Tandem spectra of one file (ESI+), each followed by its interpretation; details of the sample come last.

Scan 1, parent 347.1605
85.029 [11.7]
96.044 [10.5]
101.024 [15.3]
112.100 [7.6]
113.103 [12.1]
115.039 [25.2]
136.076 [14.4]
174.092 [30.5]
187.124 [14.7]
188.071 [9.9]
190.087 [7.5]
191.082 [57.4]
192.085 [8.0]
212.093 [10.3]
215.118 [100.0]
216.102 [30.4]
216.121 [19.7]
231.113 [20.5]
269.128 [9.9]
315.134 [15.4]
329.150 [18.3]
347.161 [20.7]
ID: Ion formula probably C18H23N2O5+. RT = 214 s.
Fragment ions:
  85.029 C4H5O2+
  96.044 C5H6NO+
  101.024 C4H5O3+
  115.039 C5H7O3+
  136.076 C8H10NO+
  174.092 C11H12NO+
  187.124 C12H15N2+
  188.071 C11H10NO2+
  190.087 C11H12NO2+
  191.082 C10H11N2O2+
  212.093 C10H14NO4+
  215.118 C13H15N2O+
  216.102 C13H14NO2+
  231.113 C13H15N2O2+
  269.128 C16H17N2O2+
  315.134 C17H19N2O4+
  329.150 C18H21N2O4+
  347.161 C18H23N2O5+ precursor

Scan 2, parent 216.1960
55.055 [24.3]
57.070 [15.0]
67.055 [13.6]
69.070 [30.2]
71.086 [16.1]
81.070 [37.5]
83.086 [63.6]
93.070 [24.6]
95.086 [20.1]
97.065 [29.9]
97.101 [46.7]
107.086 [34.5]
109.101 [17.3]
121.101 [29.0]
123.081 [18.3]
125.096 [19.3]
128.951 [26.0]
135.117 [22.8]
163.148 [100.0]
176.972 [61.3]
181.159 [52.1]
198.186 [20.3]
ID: Ion formula C12H26NO2+; adduct and structure open. RT = 216 s.
Fragment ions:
  55.055 C4H7+
  57.070 C4H9+
  67.055 C5H7+
  69.070 C5H9+
  71.086 C5H11+
  81.070 C6H9+
  83.086 C6H11+
  93.070 C7H9+
  95.086 C7H11+
  97.065 C6H9O+
  97.101 C7H13+
  107.086 C8H11+
  109.101 C8H13+
  121.101 C9H13+
  135.117 C10H15+
  163.148 C12H19+
  181.159 C12H21O+
  198.186 C12H24NO+

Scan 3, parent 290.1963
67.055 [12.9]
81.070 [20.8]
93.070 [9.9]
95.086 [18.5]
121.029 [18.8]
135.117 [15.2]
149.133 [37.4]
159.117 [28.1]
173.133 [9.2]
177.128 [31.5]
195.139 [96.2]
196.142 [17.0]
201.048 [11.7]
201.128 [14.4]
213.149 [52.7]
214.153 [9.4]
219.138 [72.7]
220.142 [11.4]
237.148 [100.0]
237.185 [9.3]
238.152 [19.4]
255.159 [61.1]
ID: Ion C14H28NO5+, likely [M+NH4]+ of C14H24O5; structure open. RT = 223 s.
Fragment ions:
  67.055 C5H7+
  81.070 C6H9+
  93.070 C7H9+
  95.086 C7H11+
  121.029 C7H5O2+
  135.117 C10H15+
  149.133 C11H17+
  159.117 C12H15+
  173.133 C13H17+
  177.128 C12H17O+
  195.139 C12H19O2+
  201.128 C14H17O+
  213.149 C12H21O3+
  219.138 C14H19O2+
  237.148 C14H21O3+
  255.159 C14H23O4+
Possible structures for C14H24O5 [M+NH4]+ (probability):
  8-[5-(carboxymethyl)oxolan-2-yl]octanoic acid, O=C(O)CCCCCCCC1CCC(CC(=O)O)O1 (0.27)
  something else (0.73)

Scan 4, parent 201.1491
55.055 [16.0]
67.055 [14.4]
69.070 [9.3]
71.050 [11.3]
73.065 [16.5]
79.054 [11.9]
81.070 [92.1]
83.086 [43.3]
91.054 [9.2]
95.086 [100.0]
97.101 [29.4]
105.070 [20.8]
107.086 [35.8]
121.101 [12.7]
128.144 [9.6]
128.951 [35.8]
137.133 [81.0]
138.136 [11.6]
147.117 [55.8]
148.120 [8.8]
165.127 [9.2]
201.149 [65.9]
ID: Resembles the [M+H-H2O]+ spectrum of Brassylic acid (O=C(O)CCCCCCCCCCCC(=O)O, m/z 227.1642); the precursor differs by -C2H2. That gives C11H21O3+. The link is tentative. RT = 228 s.
Fragment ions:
  55.055 C4H7+
  67.055 C5H7+
  69.070 C5H9+
  71.050 C4H7O+
  73.065 C4H9O+
  79.054 C6H7+
  81.070 C6H9+
  83.086 C6H11+
  91.054 C7H7+
  95.086 C7H11+
  97.101 C7H13+
  105.070 C8H9+
  107.086 C8H11+
  121.101 C9H13+
  137.133 C10H17+
  147.117 C11H15+
  165.127 C11H17O+
  201.149 C11H21O3+ precursor

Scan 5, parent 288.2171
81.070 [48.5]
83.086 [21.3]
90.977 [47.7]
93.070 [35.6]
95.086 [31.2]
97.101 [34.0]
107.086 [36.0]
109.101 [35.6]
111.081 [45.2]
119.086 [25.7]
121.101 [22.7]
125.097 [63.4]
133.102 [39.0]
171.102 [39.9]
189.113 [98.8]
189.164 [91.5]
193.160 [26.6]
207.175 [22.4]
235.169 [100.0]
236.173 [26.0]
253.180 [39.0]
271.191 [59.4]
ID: Ion formula C15H30NO4+; adduct and structure open. RT = 233 s.
Fragment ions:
  81.070 C6H9+
  83.086 C6H11+
  93.070 C7H9+
  95.086 C7H11+
  97.101 C7H13+
  107.086 C8H11+
  109.101 C8H13+
  111.081 C7H11O+
  119.086 C9H11+
  121.101 C9H13+
  125.097 C8H13O+
  133.102 C10H13+
  171.102 C9H15O3+
  189.113 C9H17O4+
  189.164 C14H21+
  193.160 C13H21O+
  207.175 C14H23O+
  235.169 C15H23O2+
  253.180 C15H25O3+
  271.191 C15H27O4+

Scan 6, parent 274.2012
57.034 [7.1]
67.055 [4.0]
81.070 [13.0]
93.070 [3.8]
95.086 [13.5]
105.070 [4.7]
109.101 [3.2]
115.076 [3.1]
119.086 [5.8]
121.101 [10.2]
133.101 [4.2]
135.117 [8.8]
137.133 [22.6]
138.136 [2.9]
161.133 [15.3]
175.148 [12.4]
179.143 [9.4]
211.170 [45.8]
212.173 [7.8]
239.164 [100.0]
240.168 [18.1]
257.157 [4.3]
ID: Ion C14H28NO4+, likely [M+NH4]+ of C14H24O4; structure open. RT = 235 s.
Fragment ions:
  57.034 C3H5O+
  67.055 C5H7+
  81.070 C6H9+
  95.086 C7H11+
  105.070 C8H9+
  119.086 C9H11+
  121.101 C9H13+
  133.101 C10H13+
  135.117 C10H15+
  137.133 C10H17+
  161.133 C12H17+
  175.148 C13H19+
  179.143 C12H19O+
  211.170 C13H23O2+
  239.164 C14H23O3+

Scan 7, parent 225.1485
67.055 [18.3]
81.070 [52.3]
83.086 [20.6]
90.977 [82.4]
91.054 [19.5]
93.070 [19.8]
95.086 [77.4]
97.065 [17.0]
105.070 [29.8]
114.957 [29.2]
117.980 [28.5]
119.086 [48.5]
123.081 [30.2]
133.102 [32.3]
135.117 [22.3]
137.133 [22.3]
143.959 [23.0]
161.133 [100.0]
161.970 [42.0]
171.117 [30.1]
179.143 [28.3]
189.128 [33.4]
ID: Ion formula C13H21O3+; adduct and structure open. RT = 237 s.
Fragment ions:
  67.055 C5H7+
  81.070 C6H9+
  83.086 C6H11+
  91.054 C7H7+
  93.070 C7H9+
  95.086 C7H11+
  97.065 C6H9O+
  105.070 C8H9+
  119.086 C9H11+
  123.081 C8H11O+
  133.102 C10H13+
  135.117 C10H15+
  137.133 C10H17+
  161.133 C12H17+
  171.117 C13H15+
  179.143 C12H19O+
  189.128 C13H17O+
Possible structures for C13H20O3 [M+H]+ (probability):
  3-non-8-enyloxolane-2,5-dione, C=CCCCCCCCC1CC(=O)OC1=O (0.09)
  1-oxacyclotetradec-11-ene-2,14-dione, O=C1CC=CCCCCCCCCC(=O)O1 (0.09)
  something else (0.82)

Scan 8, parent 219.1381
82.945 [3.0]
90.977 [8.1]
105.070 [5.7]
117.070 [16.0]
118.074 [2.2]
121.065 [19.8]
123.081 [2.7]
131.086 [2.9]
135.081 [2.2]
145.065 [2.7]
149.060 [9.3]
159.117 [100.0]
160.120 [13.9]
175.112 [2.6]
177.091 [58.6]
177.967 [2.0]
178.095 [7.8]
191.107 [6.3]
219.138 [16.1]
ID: Ion formula C14H19O2+; adduct and structure open. RT = 239 s.
Fragment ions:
  105.070 C8H9+
  117.070 C9H9+
  121.065 C8H9O+
  149.060 C9H9O2+
  159.117 C12H15+
  177.091 C11H13O2+
  191.107 C12H15O2+
  219.138 C14H19O2+ precursor

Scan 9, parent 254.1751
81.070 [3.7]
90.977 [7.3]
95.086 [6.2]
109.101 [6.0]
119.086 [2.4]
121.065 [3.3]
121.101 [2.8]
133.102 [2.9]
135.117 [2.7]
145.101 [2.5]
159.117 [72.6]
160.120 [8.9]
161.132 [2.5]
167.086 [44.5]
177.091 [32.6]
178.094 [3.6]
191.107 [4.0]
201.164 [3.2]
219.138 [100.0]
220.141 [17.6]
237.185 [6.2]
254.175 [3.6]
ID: Ion C14H24NO3+, likely [M+NH4]+ of C14H20O3; structure open. RT = 240 s.
Fragment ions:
  95.086 C7H11+
  109.101 C8H13+
  159.117 C12H15+
  177.091 C11H13O2+
  191.107 C12H15O2+
  219.138 C14H19O2+
  254.175 C14H24NO3+ precursor

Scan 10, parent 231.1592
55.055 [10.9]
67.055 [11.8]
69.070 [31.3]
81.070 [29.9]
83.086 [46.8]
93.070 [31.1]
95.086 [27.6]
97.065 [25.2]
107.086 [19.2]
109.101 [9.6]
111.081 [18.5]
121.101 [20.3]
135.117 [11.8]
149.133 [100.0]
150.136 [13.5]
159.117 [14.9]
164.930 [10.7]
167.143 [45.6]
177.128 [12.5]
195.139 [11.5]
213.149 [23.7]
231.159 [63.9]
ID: Ion C12H23O4+, likely [M+H]+ of C12H22O4; structure open. RT = 240 s.
Fragment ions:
  55.055 C4H7+
  67.055 C5H7+
  69.070 C5H9+
  81.070 C6H9+
  83.086 C6H11+
  93.070 C7H9+
  95.086 C7H11+
  97.065 C6H9O+
  107.086 C8H11+
  109.101 C8H13+
  111.081 C7H11O+
  121.101 C9H13+
  135.117 C10H15+
  149.133 C11H17+
  159.117 C12H15+
  167.143 C11H19O+
  177.128 C12H17O+
  195.139 C12H19O2+
  213.149 C12H21O3+
  231.159 C12H23O4+ precursor
Possible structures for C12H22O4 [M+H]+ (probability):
  Dodecanedioic acid, O=C(O)CCCCCCCCCCC(=O)O (0.39)
  something else (0.61)

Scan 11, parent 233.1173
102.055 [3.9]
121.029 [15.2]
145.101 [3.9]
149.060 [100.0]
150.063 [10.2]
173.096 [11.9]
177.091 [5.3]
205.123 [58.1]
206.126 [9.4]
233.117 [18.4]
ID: Ion formula C14H17O3+; adduct and structure open. RT = 243 s.
Fragment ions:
  121.029 C7H5O2+
  149.060 C9H9O2+
  173.096 C12H13O+
  177.091 C11H13O2+
  205.123 C13H17O2+
  233.117 C14H17O3+ precursor

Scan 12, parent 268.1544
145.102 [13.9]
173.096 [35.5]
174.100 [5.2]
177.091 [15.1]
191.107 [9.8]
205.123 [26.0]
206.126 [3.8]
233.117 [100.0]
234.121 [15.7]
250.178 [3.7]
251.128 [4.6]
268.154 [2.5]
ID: Ion formula C14H22NO4+; adduct and structure open. RT = 244 s.
Fragment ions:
  145.102 C11H13+
  173.096 C12H13O+
  177.091 C11H13O2+
  191.107 C12H15O2+
  205.123 C13H17O2+
  233.117 C14H17O3+
  251.128 C14H19O4+
  268.154 C14H22NO4+ precursor

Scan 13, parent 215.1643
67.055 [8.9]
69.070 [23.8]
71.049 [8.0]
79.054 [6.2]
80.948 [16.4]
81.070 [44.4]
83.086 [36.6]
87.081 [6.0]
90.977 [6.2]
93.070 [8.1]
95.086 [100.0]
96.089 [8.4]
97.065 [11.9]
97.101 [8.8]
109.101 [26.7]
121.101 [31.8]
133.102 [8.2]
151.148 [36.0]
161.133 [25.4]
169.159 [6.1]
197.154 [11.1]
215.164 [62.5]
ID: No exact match. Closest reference: Dodecanedioic acid, O=C(O)CCCCCCCCCCC(=O)O ([M+H-H2O]+ 213.1485), shifted by +2.0157 (+H2). That gives C12H23O3+. Most simply two more hydrogens (a reduced form), position undetermined. The link is tentative. RT = 248 s.
Fragment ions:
  67.055 C5H7+
  69.070 C5H9+
  71.049 C4H7O+
  79.054 C6H7+
  81.070 C6H9+
  83.086 C6H11+
  87.081 C5H11O+
  93.070 C7H9+
  95.086 C7H11+
  97.065 C6H9O+
  97.101 C7H13+
  109.101 C8H13+
  121.101 C9H13+
  133.102 C10H13+
  151.148 C11H19+
  161.133 C12H17+
  169.159 C11H21O+
  215.164 C12H23O3+ precursor

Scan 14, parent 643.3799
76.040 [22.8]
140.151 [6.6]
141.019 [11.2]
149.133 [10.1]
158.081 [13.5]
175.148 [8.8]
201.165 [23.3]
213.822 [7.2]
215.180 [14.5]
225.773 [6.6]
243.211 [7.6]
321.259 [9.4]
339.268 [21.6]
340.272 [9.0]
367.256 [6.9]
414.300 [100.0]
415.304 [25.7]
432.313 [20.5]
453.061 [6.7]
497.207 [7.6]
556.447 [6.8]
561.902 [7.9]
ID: Ion C32H55N2O11+, likely [M+NH4]+ of C32H51NO11; structure open. Likely class: Steroids and steroid derivatives. RT = 250 s.
Fragment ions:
  76.040 C2H6NO2+
  141.019 C6H5O4+
  149.133 C11H17+
  158.081 C7H12NO3+
  175.148 C13H19+
  201.165 C15H21+
  215.180 C16H23+
  243.211 C18H27+
  321.259 C24H33+
  339.268 C24H35O+
  414.300 C26H40NO3+
  432.313 C26H42NO4+
Possible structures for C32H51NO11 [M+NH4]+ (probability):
  Glycochenodeoxycholic acid 3-glucuronide, CC(CCC(=O)NCC(=O)O)C1CCC2C3C(O)CC4CC(OC5OC(C(=O)O)C(O)C(O)C5O)CCC4(C)C3CCC12C (0.30)
  something else (0.70)

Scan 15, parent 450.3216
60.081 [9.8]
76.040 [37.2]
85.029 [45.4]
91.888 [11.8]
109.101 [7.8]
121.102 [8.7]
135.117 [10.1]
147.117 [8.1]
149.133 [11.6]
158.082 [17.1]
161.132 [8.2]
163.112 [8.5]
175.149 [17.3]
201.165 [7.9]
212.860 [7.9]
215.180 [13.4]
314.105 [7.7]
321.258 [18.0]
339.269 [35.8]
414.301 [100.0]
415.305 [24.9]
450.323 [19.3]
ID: Fragments are those of a acylcarnitine. Mass fits CAR 19:4;O, C26H43NO5, as [M+H]+. RT = 263 s.
Fragment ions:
  60.081 C3H10N+
  76.040 C2H6NO2+
  85.029 C4H5O2+
  109.101 C8H13+
  121.102 C9H13+
  135.117 C10H15+
  147.117 C11H15+
  149.133 C11H17+
  158.082 C7H12NO3+
  161.132 C12H17+
  163.112 C11H15O+
  175.149 C13H19+
  201.165 C15H21+
  215.180 C16H23+
  321.258 C24H33+
  339.269 C24H35O+
  414.301 C26H40NO3+
  450.323 C26H44NO5+ precursor

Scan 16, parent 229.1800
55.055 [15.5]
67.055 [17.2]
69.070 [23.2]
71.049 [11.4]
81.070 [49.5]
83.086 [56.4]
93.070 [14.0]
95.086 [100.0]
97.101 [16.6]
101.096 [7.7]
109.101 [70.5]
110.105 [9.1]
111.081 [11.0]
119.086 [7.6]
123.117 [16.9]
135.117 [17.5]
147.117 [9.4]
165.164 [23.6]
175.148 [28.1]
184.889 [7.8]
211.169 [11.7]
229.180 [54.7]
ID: Ion formula C13H25O3+; adduct and structure open. RT = 267 s.
Fragment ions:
  55.055 C4H7+
  67.055 C5H7+
  69.070 C5H9+
  71.049 C4H7O+
  81.070 C6H9+
  83.086 C6H11+
  93.070 C7H9+
  95.086 C7H11+
  97.101 C7H13+
  101.096 C6H13O+
  109.101 C8H13+
  111.081 C7H11O+
  119.086 C9H11+
  123.117 C9H15+
  135.117 C10H15+
  147.117 C11H15+
  165.164 C12H21+
  175.148 C13H19+
  211.169 C13H23O2+
  229.180 C13H25O3+ precursor

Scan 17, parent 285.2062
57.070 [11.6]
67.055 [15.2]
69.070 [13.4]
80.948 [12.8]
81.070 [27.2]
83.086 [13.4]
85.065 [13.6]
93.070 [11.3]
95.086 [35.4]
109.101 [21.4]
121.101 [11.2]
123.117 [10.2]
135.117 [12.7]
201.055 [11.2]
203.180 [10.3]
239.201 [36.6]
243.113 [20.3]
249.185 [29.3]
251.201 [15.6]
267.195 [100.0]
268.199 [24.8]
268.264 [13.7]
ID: Ion formula C16H29O4+; adduct and structure open. RT = 273 s.
Fragment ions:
  57.070 C4H9+
  67.055 C5H7+
  69.070 C5H9+
  81.070 C6H9+
  83.086 C6H11+
  85.065 C5H9O+
  93.070 C7H9+
  95.086 C7H11+
  109.101 C8H13+
  121.101 C9H13+
  123.117 C9H15+
  135.117 C10H15+
  203.180 C15H23+
  239.201 C15H27O2+
  249.185 C16H25O2+
  267.195 C16H27O3+

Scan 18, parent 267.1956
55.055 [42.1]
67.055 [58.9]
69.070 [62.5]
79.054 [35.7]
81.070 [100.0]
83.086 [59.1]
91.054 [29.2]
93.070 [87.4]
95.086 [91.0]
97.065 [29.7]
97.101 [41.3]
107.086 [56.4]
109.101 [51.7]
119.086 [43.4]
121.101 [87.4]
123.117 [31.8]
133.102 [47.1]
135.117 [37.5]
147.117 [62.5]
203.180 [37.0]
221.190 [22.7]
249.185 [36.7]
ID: Ion formula C16H27O3+; adduct and structure open. RT = 289 s.
Fragment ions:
  55.055 C4H7+
  67.055 C5H7+
  69.070 C5H9+
  79.054 C6H7+
  81.070 C6H9+
  83.086 C6H11+
  91.054 C7H7+
  93.070 C7H9+
  95.086 C7H11+
  97.065 C6H9O+
  97.101 C7H13+
  107.086 C8H11+
  109.101 C8H13+
  119.086 C9H11+
  121.101 C9H13+
  123.117 C9H15+
  133.102 C10H13+
  135.117 C10H15+
  147.117 C11H15+
  203.180 C15H23+
  221.190 C15H25O+
  249.185 C16H25O2+

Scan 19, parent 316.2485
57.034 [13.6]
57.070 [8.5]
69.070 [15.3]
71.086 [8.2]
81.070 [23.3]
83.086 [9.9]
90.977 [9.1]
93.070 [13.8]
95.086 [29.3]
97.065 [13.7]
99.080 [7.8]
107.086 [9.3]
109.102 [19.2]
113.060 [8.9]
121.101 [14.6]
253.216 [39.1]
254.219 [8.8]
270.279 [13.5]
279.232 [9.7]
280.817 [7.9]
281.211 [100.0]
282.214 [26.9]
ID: Ion C17H34NO4+, likely [M+NH4]+ of C17H30O4; structure open. RT = 290 s.
Fragment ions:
  57.034 C3H5O+
  57.070 C4H9+
  69.070 C5H9+
  71.086 C5H11+
  81.070 C6H9+
  83.086 C6H11+
  93.070 C7H9+
  95.086 C7H11+
  97.065 C6H9O+
  99.080 C6H11O+
  107.086 C8H11+
  109.102 C8H13+
  113.060 C6H9O2+
  121.101 C9H13+
  253.216 C16H29O2+
  281.211 C17H29O3+

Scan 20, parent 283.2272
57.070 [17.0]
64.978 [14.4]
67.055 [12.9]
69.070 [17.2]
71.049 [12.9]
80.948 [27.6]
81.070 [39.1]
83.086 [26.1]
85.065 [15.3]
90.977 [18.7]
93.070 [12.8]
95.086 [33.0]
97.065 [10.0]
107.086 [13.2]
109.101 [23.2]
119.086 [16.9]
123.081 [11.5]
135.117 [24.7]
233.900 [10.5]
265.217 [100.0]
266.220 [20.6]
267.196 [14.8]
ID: Ion formula C17H31O3+; adduct and structure open. RT = 298 s.
Fragment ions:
  57.070 C4H9+
  67.055 C5H7+
  69.070 C5H9+
  71.049 C4H7O+
  81.070 C6H9+
  83.086 C6H11+
  85.065 C5H9O+
  93.070 C7H9+
  95.086 C7H11+
  97.065 C6H9O+
  107.086 C8H11+
  109.101 C8H13+
  119.086 C9H11+
  123.081 C8H11O+
  135.117 C10H15+
  265.217 C17H29O2+
  267.196 C16H27O3+

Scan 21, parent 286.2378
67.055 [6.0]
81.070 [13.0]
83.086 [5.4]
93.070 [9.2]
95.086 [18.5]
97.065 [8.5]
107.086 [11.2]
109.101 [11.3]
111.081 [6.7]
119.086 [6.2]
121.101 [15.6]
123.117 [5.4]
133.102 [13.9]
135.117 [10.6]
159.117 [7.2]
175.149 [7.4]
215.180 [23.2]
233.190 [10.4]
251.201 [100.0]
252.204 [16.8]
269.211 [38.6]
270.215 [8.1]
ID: Ion formula C16H32NO3+; adduct and structure open. RT = 305 s.
Fragment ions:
  67.055 C5H7+
  81.070 C6H9+
  83.086 C6H11+
  93.070 C7H9+
  95.086 C7H11+
  97.065 C6H9O+
  107.086 C8H11+
  109.101 C8H13+
  111.081 C7H11O+
  119.086 C9H11+
  121.101 C9H13+
  123.117 C9H15+
  133.102 C10H13+
  135.117 C10H15+
  175.149 C13H19+
  215.180 C16H23+
  233.190 C16H25O+
  251.201 C16H27O2+
  269.211 C16H29O3+

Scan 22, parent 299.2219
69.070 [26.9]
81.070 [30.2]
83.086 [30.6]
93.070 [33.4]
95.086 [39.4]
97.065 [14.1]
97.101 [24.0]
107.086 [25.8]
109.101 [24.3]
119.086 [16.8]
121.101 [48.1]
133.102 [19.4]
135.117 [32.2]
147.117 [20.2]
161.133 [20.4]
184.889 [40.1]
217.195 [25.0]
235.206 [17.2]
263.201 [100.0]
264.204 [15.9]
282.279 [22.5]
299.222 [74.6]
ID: Ion formula C17H31O4+; adduct and structure open. RT = 306 s.
Fragment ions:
  69.070 C5H9+
  81.070 C6H9+
  83.086 C6H11+
  93.070 C7H9+
  95.086 C7H11+
  97.065 C6H9O+
  97.101 C7H13+
  107.086 C8H11+
  109.101 C8H13+
  119.086 C9H11+
  121.101 C9H13+
  133.102 C10H13+
  135.117 C10H15+
  147.117 C11H15+
  161.133 C12H17+
  217.195 C16H25+
  235.206 C16H27O+
  263.201 C17H27O2+
  299.222 C17H31O4+ precursor

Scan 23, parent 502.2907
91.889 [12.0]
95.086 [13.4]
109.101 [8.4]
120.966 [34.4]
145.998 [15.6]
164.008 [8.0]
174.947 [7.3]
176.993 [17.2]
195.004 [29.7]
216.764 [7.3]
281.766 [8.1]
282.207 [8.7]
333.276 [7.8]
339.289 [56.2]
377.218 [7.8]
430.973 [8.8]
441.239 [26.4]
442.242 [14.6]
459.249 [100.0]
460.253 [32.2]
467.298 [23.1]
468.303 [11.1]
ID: Ion C23H46NNaO7P+, likely [M+Na]+ of C23H46NO7P; structure open. Likely class: Glycerophospholipids. RT = 317 s.
Fragment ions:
  95.086 C7H11+
  109.101 C8H13+
  145.998 C2H6NNaO3P+
  164.008 C2H8NNaO4P+
  176.993 C3H7NaO5P+
  195.004 C3H9NaO6P+
  282.207 C16H28NO3+
  333.276 C20H38NaO2+
  339.289 C21H39O3+
  441.239 C21H39NaO6P+
  459.249 C21H41NaO7P+

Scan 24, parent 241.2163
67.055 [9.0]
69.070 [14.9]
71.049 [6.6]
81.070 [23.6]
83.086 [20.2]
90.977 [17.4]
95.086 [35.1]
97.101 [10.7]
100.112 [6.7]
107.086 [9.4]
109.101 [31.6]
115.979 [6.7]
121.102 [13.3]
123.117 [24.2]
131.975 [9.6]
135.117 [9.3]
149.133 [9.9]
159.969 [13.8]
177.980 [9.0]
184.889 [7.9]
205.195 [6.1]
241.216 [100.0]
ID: Ion C15H29O2+, likely [M+H]+ of C15H28O2; structure open. RT = 321 s.
Fragment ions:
  67.055 C5H7+
  69.070 C5H9+
  71.049 C4H7O+
  81.070 C6H9+
  83.086 C6H11+
  95.086 C7H11+
  97.101 C7H13+
  107.086 C8H11+
  109.101 C8H13+
  121.102 C9H13+
  123.117 C9H15+
  205.195 C15H25+
  241.216 C15H29O2+ precursor

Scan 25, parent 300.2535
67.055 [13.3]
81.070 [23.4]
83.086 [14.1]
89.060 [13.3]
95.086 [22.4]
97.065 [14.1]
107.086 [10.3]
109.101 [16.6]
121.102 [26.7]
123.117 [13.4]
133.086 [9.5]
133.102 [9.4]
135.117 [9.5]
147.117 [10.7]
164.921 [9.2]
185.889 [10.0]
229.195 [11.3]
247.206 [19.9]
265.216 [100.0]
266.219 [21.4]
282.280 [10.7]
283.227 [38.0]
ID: Ion C17H34NO3+, likely [M+NH4]+ of C17H30O3; structure open. RT = 324 s.
Fragment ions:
  67.055 C5H7+
  81.070 C6H9+
  83.086 C6H11+
  95.086 C7H11+
  97.065 C6H9O+
  107.086 C8H11+
  109.101 C8H13+
  121.102 C9H13+
  123.117 C9H15+
  133.102 C10H13+
  135.117 C10H15+
  147.117 C11H15+
  229.195 C17H25+
  247.206 C17H27O+
  265.216 C17H29O2+
  283.227 C17H31O3+

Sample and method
Organism: Homo sapiens
MS platform: Q Exactive
Study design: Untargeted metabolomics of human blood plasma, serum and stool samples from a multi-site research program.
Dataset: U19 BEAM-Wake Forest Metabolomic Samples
